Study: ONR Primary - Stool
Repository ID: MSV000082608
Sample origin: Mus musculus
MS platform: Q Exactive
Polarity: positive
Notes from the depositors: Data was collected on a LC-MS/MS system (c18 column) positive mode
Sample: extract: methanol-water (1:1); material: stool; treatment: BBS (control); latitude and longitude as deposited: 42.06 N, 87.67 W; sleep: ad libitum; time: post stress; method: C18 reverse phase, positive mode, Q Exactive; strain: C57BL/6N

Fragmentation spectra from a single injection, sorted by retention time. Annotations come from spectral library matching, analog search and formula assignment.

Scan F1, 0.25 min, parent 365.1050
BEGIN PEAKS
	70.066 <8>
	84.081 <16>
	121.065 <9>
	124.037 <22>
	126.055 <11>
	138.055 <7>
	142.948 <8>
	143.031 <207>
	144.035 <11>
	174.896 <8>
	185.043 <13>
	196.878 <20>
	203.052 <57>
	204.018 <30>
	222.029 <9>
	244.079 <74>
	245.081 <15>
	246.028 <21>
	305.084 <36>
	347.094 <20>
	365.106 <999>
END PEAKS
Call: Likely formula C12H22O11 ([M+Na]+, ion C12H22NaO11+).
Chance of each structure for C12H22O11 [M+Na]+: 19% Kojibiose, O=CC(OC1OC(CO)C(O)C(O)C1O)C(O)C(O)C(O)CO; 7% O=CC(OC(C=O)C(O)C(O)C(O)CO)C(O)C(O)C(O)CO; 74% not listed
Peak assignments: 365.106: precursor; 347.094: C12H20NaO10+; 305.084: C10H18NaO9+; 203.052: C6H12NaO6+; 185.043: C6H10NaO5+; 143.031: C4H8NaO4+; 121.065: C8H9O+

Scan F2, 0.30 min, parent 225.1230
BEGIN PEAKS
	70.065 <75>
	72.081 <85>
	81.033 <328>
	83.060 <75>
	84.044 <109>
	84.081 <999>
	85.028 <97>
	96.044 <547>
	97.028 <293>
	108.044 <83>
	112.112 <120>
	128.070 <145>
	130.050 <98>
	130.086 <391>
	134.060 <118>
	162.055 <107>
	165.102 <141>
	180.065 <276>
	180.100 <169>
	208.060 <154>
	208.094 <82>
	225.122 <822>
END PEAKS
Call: Tentative composition C11H17N2O3+. Likely class: Carboxylic acids and derivatives.
Peak assignments: 225.122: precursor; 180.065: C9H10NO3+; 165.102: C9H13N2O+; 162.055: C9H8NO2+; 134.060: C8H8NO+; 130.086: C6H12NO2+; 130.050: C5H8NO3+; 128.070: C6H10NO2+; 112.112: C7H14N+; 108.044: C6H6NO+; 97.028: C5H5O2+; 96.044: C5H6NO+; 85.028: C4H5O2+; 84.081: C5H10N+; 84.044: C4H6NO+; 83.060: C4H7N2+; 81.033: C5H5O+; 72.081: C4H10N+; 70.065: C4H8N+

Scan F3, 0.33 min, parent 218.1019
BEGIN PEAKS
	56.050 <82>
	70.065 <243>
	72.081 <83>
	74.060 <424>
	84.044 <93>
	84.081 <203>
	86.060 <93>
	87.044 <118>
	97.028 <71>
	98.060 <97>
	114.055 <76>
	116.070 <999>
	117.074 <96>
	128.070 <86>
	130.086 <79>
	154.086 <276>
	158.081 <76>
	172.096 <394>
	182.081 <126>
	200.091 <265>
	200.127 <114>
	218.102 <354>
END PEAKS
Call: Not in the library, but it fragments like H-thr-pro-oh (CC(O)C(N)C(=O)N1CCCC1C(=O)O) offset by +0.9840 = +O -HN. So [M+H]+ of C9H15NO5. The scaffold is a hypothesis.
Peak assignments: 218.102: precursor; 200.091: C9H14NO4+; 182.081: C9H12NO3+; 172.096: C8H14NO3+; 158.081: C7H12NO3+; 154.086: C8H12NO2+; 130.086: C6H12NO2+; 128.070: C6H10NO2+; 116.070: C5H10NO2+; 114.055: C5H8NO2+; 84.081: C5H10N+; 84.044: C4H6NO+; 74.060: C3H8NO+; 72.081: C4H10N+; 70.065: C4H8N+; 56.050: C3H6N+

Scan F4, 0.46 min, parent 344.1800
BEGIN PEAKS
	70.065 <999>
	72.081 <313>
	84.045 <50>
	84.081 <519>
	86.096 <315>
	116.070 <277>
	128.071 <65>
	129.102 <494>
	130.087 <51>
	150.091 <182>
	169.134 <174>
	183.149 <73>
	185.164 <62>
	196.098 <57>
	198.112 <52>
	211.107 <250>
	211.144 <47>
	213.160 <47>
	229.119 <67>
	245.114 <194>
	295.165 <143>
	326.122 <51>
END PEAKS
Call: Likely formula C15H25N3O6 ([M+H]+, ion C15H26N3O6+).
Peak assignments: 229.119: C10H17N2O4+; 213.160: C11H21N2O2+; 211.144: C11H19N2O2+; 211.107: C10H15N2O3+; 198.112: C10H16NO3+; 185.164: C10H21N2O+; 183.149: C10H19N2O+; 169.134: C9H17N2O+; 150.091: C9H12NO+; 130.087: C6H12NO2+; 129.102: C6H13N2O+; 128.071: C6H10NO2+; 116.070: C5H10NO2+; 86.096: C5H12N+; 84.081: C5H10N+; 84.045: C4H6NO+; 72.081: C4H10N+; 70.065: C4H8N+

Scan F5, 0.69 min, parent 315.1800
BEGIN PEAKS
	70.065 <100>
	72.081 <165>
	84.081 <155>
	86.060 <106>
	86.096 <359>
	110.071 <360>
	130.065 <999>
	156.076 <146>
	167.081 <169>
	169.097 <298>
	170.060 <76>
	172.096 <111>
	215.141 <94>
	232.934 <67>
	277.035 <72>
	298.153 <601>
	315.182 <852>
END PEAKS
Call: Likely formula C17H22N4O2 ([M+H]+, ion C17H23N4O2+).
Peak assignments: 315.182: precursor; 298.153: C17H20N3O2+; 170.060: C11H8NO+; 169.097: C8H13N2O2+; 167.081: C8H11N2O2+; 156.076: C6H10N3O2+; 130.065: C9H8N+; 110.071: C5H8N3+; 86.096: C5H12N+; 86.060: C4H8NO+; 84.081: C5H10N+; 72.081: C4H10N+; 70.065: C4H8N+

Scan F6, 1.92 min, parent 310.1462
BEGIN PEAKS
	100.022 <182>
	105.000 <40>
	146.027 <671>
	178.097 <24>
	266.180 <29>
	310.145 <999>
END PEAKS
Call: Likely formula C16H23NO3S ([M+H]+, ion C16H24NO3S+).
Chance of each structure for C16H23NO3S [M+H]+: 16% CCC(C)(C)c1ccc(OCC2NC(C(=O)O)CS2)cc1; 4% Cc1ccc(C(C)(C)C)c(OCC2NC(C(=O)O)CS2)c1; 80% not listed
Peak assignments: 310.145: precursor; 146.027: C5H8NO2S+; 105.000: C3H5O2S+; 100.022: C4H6NS+

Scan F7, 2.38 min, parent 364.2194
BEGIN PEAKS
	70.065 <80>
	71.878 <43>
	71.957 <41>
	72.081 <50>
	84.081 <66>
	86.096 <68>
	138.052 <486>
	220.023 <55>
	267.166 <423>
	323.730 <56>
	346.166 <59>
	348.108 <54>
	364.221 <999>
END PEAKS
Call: Likely formula C17H31N3O4 ([M+Na]+, ion C17H31N3NaO4+).
Chance of each structure for C17H31N3O4 [M+Na]+: 6% Ile-Leu-Pro, CCC(C)C(N)C(=O)NC(CC(C)C)C(=O)N1CCCC1C(=O)O; 5% Ile-Ile-Pro, CCC(C)C(N)C(=O)NC(C(=O)N1CCCC1C(=O)O)C(C)CC; 89% not listed
Peak assignments: 364.221: precursor; 267.166: C12H24N2NaO3+; 138.052: C5H9NNaO2+; 86.096: C5H12N+; 84.081: C5H10N+; 72.081: C4H10N+; 70.065: C4H8N+

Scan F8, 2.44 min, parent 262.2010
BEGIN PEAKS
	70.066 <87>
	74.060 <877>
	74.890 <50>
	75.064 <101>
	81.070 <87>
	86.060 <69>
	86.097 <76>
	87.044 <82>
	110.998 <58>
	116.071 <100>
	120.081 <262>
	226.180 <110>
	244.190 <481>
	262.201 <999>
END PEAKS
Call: Likely formula C13H27NO4 ([M+H]+, ion C13H28NO4+).
Peak assignments: 262.201: precursor; 244.190: C13H26NO3+; 226.180: C13H24NO2+; 120.081: C8H10N+; 116.071: C5H10NO2+; 87.044: C4H7O2+; 86.097: C5H12N+; 86.060: C4H8NO+; 81.070: C6H9+; 74.060: C3H8NO+; 70.066: C4H8N+

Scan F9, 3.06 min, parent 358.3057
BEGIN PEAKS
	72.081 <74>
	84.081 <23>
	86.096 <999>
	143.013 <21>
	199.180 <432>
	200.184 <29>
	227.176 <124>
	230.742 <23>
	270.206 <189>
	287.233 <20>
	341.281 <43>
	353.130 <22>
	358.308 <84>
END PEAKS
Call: Likely formula C19H39N3O3 ([M+H]+, ion C19H40N3O3+).
Chance of each structure for C19H39N3O3 [M+H]+: 14% NCCCCNCCCNC(=O)CCCCCCCCCCC(=O)O (in silico); 86% not listed
Peak assignments: 358.308: precursor; 270.206: C15H28NO3+; 227.176: C12H23N2O2+; 199.180: C11H23N2O+; 86.096: C5H12N+; 72.081: C4H10N+

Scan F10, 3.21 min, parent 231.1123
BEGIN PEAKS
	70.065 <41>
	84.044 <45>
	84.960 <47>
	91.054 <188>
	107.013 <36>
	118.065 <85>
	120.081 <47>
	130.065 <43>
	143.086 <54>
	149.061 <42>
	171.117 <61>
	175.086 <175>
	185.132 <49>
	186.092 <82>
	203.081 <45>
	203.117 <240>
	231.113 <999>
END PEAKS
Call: The ion is C13H15N2O2+. Likely class: Carboxylic acids and derivatives.
Peak assignments: 231.113: precursor; 203.117: C12H15N2O+; 203.081: C11H11N2O2+; 186.092: C12H12NO+; 175.086: C10H11N2O+; 143.086: C11H11+; 130.065: C9H8N+; 120.081: C8H10N+; 118.065: C8H8N+; 91.054: C7H7+; 84.044: C4H6NO+; 70.065: C4H8N+

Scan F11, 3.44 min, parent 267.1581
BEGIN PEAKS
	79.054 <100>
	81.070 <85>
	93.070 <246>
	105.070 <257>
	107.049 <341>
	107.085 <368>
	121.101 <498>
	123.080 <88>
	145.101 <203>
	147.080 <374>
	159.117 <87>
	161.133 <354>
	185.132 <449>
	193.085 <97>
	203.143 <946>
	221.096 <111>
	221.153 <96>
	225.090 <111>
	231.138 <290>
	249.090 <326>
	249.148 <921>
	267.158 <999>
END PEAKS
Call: The ion is C15H23O4+.
Peak assignments: 267.158: precursor; 249.148: C15H21O3+; 231.138: C15H19O2+; 221.153: C14H21O2+; 203.143: C14H19O+; 193.085: C11H13O3+; 185.132: C14H17+; 161.133: C12H17+; 159.117: C12H15+; 147.080: C10H11O+; 145.101: C11H13+; 123.080: C8H11O+; 121.101: C9H13+; 107.085: C8H11+; 107.049: C7H7O+; 105.070: C8H9+; 93.070: C7H9+; 81.070: C6H9+; 79.054: C6H7+

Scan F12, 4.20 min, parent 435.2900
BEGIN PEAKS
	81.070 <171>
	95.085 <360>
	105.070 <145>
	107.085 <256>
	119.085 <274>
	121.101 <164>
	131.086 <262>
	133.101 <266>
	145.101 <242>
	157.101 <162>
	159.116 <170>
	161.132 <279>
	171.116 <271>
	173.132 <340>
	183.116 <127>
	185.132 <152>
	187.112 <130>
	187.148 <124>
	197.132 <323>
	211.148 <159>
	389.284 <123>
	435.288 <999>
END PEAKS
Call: The ion is C29H39O3+.
Peak assignments: 435.288: precursor; 389.284: C28H37O+; 211.148: C16H19+; 197.132: C15H17+; 187.148: C14H19+; 187.112: C13H15O+; 185.132: C14H17+; 183.116: C14H15+; 173.132: C13H17+; 171.116: C13H15+; 161.132: C12H17+; 159.116: C12H15+; 157.101: C12H13+; 145.101: C11H13+; 133.101: C10H13+; 131.086: C10H11+; 121.101: C9H13+; 119.085: C9H11+; 107.085: C8H11+; 105.070: C8H9+; 95.085: C7H11+; 81.070: C6H9+

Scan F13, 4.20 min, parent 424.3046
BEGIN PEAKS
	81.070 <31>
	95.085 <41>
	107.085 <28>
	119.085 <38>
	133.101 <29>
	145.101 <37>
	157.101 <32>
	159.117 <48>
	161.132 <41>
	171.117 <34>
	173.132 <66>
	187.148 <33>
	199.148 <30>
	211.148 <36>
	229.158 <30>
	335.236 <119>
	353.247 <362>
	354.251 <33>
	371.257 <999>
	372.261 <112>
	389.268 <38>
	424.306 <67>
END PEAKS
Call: The ion is C24H42NO5+. Likely class: Steroids and steroid derivatives.
Peak assignments: 424.306: precursor; 371.257: C24H35O3+; 353.247: C24H33O2+; 335.236: C24H31O+; 173.132: C13H17+; 161.132: C12H17+; 159.117: C12H15+; 95.085: C7H11+

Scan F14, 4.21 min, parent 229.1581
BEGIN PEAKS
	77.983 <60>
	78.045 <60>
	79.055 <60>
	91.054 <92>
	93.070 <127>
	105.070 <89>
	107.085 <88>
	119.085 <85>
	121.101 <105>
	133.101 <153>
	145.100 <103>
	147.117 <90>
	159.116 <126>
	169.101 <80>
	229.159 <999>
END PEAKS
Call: The ion is C16H21O+.
Peak assignments: 229.159: precursor; 169.101: C13H13+; 159.116: C12H15+; 147.117: C11H15+; 145.100: C11H13+; 133.101: C10H13+; 121.101: C9H13+; 119.085: C9H11+; 107.085: C8H11+; 105.070: C8H9+; 93.070: C7H9+; 91.054: C7H7+; 79.055: C6H7+; 78.045: C6H6+•

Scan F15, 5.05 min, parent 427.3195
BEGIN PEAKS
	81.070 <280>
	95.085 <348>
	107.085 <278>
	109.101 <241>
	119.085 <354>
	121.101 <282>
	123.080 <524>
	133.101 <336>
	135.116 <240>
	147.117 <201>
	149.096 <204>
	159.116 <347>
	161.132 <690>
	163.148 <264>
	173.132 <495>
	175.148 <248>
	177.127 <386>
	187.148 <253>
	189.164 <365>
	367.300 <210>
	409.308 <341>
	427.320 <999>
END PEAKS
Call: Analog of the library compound (COC(=O)C1(C)CCC2(C)CCC3(C)C(=C2C1)CC(=O)C1C2(C)CCC(=O)C(C)(C)C2CCC13C); mass difference -56.0262, -C3H4O. Likely C28H42O3, observed as [M+H]+. The scaffold is a hypothesis.
Peak assignments: 427.320: precursor; 409.308: C28H41O2+; 367.300: C26H39O+; 189.164: C14H21+; 187.148: C14H19+; 177.127: C12H17O+; 175.148: C13H19+; 173.132: C13H17+; 163.148: C12H19+; 161.132: C12H17+; 159.116: C12H15+; 149.096: C10H13O+; 147.117: C11H15+; 135.116: C10H15+; 133.101: C10H13+; 123.080: C8H11O+; 121.101: C9H13+; 119.085: C9H11+; 109.101: C8H13+; 107.085: C8H11+; 95.085: C7H11+; 81.070: C6H9+

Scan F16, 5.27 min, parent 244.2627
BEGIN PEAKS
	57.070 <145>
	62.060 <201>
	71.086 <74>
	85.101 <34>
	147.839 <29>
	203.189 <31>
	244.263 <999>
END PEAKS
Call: Likely formula C15H33NO ([M+H]+, ion C15H34NO+).
Chance of each structure for C15H33NO [M+H]+: 16% 2-(tridecan-2-ylamino)ethanol, CCCCCCCCCCCC(C)NCCO; 84% not listed
Peak assignments: 244.263: precursor; 85.101: C6H13+; 71.086: C5H11+; 62.060: C2H8NO+; 57.070: C4H9+

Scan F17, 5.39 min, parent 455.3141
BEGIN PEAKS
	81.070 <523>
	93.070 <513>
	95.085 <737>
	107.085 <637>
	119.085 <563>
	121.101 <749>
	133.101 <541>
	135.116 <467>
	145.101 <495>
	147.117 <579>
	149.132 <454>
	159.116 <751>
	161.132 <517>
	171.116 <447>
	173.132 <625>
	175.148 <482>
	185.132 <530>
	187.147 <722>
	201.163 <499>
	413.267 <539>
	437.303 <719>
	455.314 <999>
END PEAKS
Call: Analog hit: terpestacin | CC1=CCC2(C)C(=O)C(O)=C(C(C)CO)C2CC=C(C)C(O)CCC(C)=CCC1 | [M+H-H2O]+ | delta +70.0419 | +C4H6O. That gives C29H43O4+. The link is tentative.
Peak assignments: 455.314: precursor; 437.303: C29H41O3+; 201.163: C15H21+; 187.147: C14H19+; 185.132: C14H17+; 173.132: C13H17+; 161.132: C12H17+; 159.116: C12H15+; 149.132: C11H17+; 147.117: C11H15+; 145.101: C11H13+; 135.116: C10H15+; 133.101: C10H13+; 121.101: C9H13+; 119.085: C9H11+; 107.085: C8H11+; 95.085: C7H11+; 93.070: C7H9+; 81.070: C6H9+

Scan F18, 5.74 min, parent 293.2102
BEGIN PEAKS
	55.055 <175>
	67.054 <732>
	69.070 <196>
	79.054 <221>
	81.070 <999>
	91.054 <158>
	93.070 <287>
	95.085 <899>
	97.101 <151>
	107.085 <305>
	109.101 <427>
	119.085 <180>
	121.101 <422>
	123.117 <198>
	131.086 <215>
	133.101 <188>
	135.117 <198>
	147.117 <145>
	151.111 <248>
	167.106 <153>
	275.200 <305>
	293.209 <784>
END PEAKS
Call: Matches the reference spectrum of FA 18:2;O3: C18H32O5, ion [M+H-2H2O]+.
Peak assignments: 293.209: precursor; 275.200: C18H27O2+; 151.111: C10H15O+; 147.117: C11H15+; 135.117: C10H15+; 133.101: C10H13+; 131.086: C10H11+; 123.117: C9H15+; 121.101: C9H13+; 119.085: C9H11+; 109.101: C8H13+; 107.085: C8H11+; 97.101: C7H13+; 95.085: C7H11+; 93.070: C7H9+; 91.054: C7H7+; 81.070: C6H9+; 79.054: C6H7+; 69.070: C5H9+; 67.054: C5H7+; 55.055: C4H7+

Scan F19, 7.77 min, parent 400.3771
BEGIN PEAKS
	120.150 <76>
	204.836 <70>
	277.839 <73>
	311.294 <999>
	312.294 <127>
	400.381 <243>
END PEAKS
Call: The ion is C24H50NO3+.
Peak assignments: 400.381: precursor; 311.294: C20H39O2+
